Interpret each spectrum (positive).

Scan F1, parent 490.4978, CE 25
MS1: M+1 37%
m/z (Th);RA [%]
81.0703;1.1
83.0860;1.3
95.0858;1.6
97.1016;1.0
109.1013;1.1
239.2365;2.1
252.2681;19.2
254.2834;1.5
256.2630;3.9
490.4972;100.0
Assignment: Formula only (level 4): ion C33H64NO+; adduct uncertain. It comes off at 14.4 min.
Fragment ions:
490.4972: C33H64NO+ precursor
256.2630: C16H34NO+
254.2834: C17H36N+
252.2681: C17H34N+
239.2365: C16H31O+
109.1013: C8H13+
97.1016: C7H13+
95.0858: C7H11+
83.0860: C6H11+
81.0703: C6H9+

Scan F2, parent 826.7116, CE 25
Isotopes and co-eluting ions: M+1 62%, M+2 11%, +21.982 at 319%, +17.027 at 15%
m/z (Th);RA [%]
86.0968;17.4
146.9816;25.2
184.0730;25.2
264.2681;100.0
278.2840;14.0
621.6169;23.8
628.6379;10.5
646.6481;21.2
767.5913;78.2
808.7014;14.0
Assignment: hexosylceramide; HexCer 18:1;O2/25:0; C49H95NO8; [M+H]+. Double-bond positions are not determined. It comes off at 14.4 min.
Fragment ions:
808.7014: C49H94NO7+ loss of H2O
646.6481: C43H84NO2+ loss of C6H12O6
628.6379: C43H82NO+ loss of C6H14O7
621.6169: C41H81O3+
278.2840: C19H36N+
264.2681: C18H34N+

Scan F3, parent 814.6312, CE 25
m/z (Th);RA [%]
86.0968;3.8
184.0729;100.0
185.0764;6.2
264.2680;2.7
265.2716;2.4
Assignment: C46H89NO8P+; most likely C46H88NO8P as [M+H]+. No structure assigned. Likely class: Glycerophospholipids. (p = 0.99). It comes off at 14.3 min.
Fragment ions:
184.0729: C5H15NO4P+

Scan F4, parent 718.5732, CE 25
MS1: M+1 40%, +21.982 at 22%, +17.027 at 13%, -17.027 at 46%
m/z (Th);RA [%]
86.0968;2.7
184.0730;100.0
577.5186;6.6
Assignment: C40H81NO7P+; most likely C40H80NO7P as [M+H]+. No structure assigned. Likely class: Glycerophospholipids. (p = 0.97). It comes off at 14.4 min.
Fragment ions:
577.5186: C37H69O4+ loss of C3H12NO3P
184.0730: C5H15NO4P+

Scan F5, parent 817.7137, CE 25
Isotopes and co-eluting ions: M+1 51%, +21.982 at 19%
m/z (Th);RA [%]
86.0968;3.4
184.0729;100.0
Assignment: sphingomyelin; SM 42:0;O2; C47H97N2O6P; [M+H]+. It comes off at 14.3 min.
Fragment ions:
184.0729: C5H15NO4P+

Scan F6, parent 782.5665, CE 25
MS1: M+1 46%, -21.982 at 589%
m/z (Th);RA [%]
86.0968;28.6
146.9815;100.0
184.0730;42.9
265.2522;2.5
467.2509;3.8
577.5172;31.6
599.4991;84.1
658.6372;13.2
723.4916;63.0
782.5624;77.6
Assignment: [M+Na]+ of PC 34:1, C42H82NO8P; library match, given at the level the spectrum supports. Class: phosphatidylcholine. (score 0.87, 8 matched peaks). It comes off at 14.3 min.
Fragment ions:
782.5624: C42H82NNaO8P+ precursor
723.4916: C39H73NaO8P+ loss of C3H9N
577.5172: C35H70NaO4+
146.9815: C2H5NaO4P+
86.0968: C5H12N+

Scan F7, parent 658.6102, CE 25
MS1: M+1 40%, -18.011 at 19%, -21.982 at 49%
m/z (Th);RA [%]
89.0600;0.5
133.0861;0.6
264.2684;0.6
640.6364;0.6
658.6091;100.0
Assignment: Lipid Cer 41:1;O2 (C41H81NO3, [M+Na]+); chains and positions are not fixed. Another ion of the same compound would help confirm this. (p = 0.91). It comes off at 14.5 min.
Fragment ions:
658.6091: C41H81NNaO3+ precursor
264.2684: C18H34N+

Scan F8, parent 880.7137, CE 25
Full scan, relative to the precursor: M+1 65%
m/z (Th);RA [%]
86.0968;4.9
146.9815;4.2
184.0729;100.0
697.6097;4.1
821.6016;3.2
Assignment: Lipid PC O-44:4 (C52H98NO7P, [M+H]+); chains and positions are not fixed. (p = 0.91). It comes off at 14.2 min.
Fragment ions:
184.0729: C5H15NO4P+
86.0968: C5H12N+

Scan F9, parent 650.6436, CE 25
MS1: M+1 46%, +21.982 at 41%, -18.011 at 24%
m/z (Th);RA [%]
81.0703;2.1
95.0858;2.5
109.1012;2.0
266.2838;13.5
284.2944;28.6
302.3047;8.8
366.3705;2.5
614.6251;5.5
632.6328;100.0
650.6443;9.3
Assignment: Composition C42H84NO3+; not identified further. Likely class: Sphingolipids. (p = 1.00). It comes off at 14.5 min.
Fragment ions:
650.6443: C42H84NO3+ precursor
632.6328: C42H82NO2+ loss of H2O
614.6251: C42H80NO+ loss of 2 H2O
302.3047: C18H40NO2+
284.2944: C18H38NO+
266.2838: C18H36N+

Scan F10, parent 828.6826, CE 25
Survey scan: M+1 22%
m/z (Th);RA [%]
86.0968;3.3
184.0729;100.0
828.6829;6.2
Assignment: C48H95NO7P+; most likely C48H94NO7P as [M+H]+. No structure assigned. Likely class: Glycerophospholipids. (p = 1.00). It comes off at 14.2 min.
Fragment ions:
828.6829: C48H95NO7P+ precursor
184.0729: C5H15NO4P+

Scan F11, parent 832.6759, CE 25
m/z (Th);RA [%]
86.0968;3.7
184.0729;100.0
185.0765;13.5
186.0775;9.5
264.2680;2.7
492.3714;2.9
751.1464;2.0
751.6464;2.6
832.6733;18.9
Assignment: Lipid PC 39:0 (C47H94NO8P, [M+H]+); chains and positions are not fixed. (p = 0.99). It comes off at 14.2 min.
Fragment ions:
832.6733: C47H95NO8P+ precursor
184.0729: C5H15NO4P+

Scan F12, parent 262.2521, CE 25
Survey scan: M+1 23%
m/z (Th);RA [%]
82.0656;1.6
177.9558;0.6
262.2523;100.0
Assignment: Composition C18H32N+; not identified further. (p = 0.96). It comes off at 14.2 min.
Fragment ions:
262.2523: C18H32N+ precursor
82.0656: C5H8N+ loss of C13H24

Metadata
Organism or sample type: Homo sapiens
MS platform: ABI Sciex 6600 TripleTOF
Study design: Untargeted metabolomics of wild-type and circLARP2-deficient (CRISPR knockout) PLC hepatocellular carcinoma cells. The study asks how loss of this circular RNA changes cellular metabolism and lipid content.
Run details: genotype: circLARP2 knockout; strain: PLC/PRF/5 (PLC) hepatocellular carcinoma cell line; material: Cultured cells; chromatography: HILIC; ACQUITY UPLC BEH Amide (100 x 2.1mm,1.7um)
Project: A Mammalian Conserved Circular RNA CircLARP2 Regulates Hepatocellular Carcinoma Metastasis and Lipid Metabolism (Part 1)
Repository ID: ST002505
